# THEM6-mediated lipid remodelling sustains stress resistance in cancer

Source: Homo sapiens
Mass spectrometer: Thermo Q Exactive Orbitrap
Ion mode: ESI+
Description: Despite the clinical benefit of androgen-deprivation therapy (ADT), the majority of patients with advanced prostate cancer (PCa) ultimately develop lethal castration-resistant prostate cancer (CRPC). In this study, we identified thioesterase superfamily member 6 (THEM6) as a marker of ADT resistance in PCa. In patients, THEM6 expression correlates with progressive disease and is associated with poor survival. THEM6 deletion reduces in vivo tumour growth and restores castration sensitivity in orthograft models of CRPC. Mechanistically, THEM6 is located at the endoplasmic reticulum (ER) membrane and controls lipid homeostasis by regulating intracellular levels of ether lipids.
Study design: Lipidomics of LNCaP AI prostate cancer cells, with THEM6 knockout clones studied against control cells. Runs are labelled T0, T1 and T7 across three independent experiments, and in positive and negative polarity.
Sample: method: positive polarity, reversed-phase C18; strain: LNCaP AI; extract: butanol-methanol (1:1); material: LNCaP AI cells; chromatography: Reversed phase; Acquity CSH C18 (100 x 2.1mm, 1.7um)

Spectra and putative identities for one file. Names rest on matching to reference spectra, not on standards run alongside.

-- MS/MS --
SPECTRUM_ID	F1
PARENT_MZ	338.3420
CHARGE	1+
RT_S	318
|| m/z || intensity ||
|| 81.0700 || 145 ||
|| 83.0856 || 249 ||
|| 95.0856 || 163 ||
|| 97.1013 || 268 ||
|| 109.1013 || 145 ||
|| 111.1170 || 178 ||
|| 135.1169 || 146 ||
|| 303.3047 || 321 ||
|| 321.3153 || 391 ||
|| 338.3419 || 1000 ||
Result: C22H43NO, seen as [M+H]+: FA 22:1 amide. Double-bond position and branching are not determined. Class: fatty acid amide.
Fragment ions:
338.3419 = C22H44NO+ precursor
321.3153 = C22H41O+ (NH3 lost)
303.3047 = C22H39+ (H2O + NH3 lost)
135.1169 = C10H15+
111.1170 = C8H15+
109.1013 = C8H13+
97.1013 = C7H13+
95.0856 = C7H11+
83.0856 = C6H11+
81.0700 = C6H9+

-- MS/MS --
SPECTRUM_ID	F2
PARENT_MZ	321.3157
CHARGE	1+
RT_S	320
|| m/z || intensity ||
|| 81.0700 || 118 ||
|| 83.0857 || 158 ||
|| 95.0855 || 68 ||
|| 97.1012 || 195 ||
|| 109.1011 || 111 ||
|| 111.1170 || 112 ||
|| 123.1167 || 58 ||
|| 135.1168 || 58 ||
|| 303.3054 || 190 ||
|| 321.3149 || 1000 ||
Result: Ion formula C22H41O+; adduct and structure open. Confidence 0.99.
Fragment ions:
321.3149 = C22H41O+ precursor
303.3054 = C22H39+ (H2O lost)
135.1168 = C10H15+ (C12H26O lost)
123.1167 = C9H15+ (C13H26O lost)
111.1170 = C8H15+
109.1011 = C8H13+
97.1012 = C7H13+
95.0855 = C7H11+
83.0857 = C6H11+
81.0700 = C6H9+

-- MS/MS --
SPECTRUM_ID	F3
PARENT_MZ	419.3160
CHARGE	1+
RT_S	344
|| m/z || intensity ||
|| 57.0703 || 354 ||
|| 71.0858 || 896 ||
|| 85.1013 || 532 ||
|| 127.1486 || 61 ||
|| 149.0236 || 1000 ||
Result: Ion C26H43O4+; neutral C26H42O4, RDBE 6; structure open.
Fragment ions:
149.0236 = C8H5O3+
127.1486 = C9H19+
85.1013 = C6H13+
71.0858 = C5H11+
57.0703 = C4H9+

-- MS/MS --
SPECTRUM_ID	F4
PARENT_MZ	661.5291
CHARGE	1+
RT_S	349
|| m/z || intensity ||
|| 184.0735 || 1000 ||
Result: Lipid: SM 31:1;O2 (C36H73N2O6P, [M+H]+).
Fragment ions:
184.0735 = C5H15NO4P+

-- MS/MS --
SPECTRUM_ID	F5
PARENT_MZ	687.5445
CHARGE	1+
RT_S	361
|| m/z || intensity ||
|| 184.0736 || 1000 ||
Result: [M+H]+ of SM 33:2;O2, C38H75N2O6P (rule-based lipid annotation).
Fragment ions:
184.0736 = C5H15NO4P+

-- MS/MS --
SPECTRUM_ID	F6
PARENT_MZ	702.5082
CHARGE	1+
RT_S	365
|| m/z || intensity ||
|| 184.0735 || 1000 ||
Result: PC 30:2, C38H72NO8P, [M+H]+; phosphatidylcholine by its class-specific fragments.
Fragment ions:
184.0735 = C5H15NO4P+

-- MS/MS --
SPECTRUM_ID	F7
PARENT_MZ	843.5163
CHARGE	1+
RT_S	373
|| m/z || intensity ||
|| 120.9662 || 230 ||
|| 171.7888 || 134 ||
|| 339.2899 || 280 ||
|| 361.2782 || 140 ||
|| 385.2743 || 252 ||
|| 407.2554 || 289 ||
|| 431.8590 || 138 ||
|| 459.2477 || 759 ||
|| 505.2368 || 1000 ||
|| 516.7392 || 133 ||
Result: Ion C46H77NaO10P+, likely [M+Na]+ of C46H77O10P; structure open. Likely class: Glycerophospholipids. Confidence 0.96.
Fragment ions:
505.2368 = C27H38O7P+
459.2477 = C21H41NaO7P+
385.2743 = C25H37O3+
339.2899 = C21H39O3+

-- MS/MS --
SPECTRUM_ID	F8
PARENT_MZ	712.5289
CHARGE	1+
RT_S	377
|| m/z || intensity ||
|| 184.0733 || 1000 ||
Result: ether phosphatidylcholine; PC O-32:4; C40H74NO7P; [M+H]+.
Fragment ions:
184.0733 = C5H15NO4P+
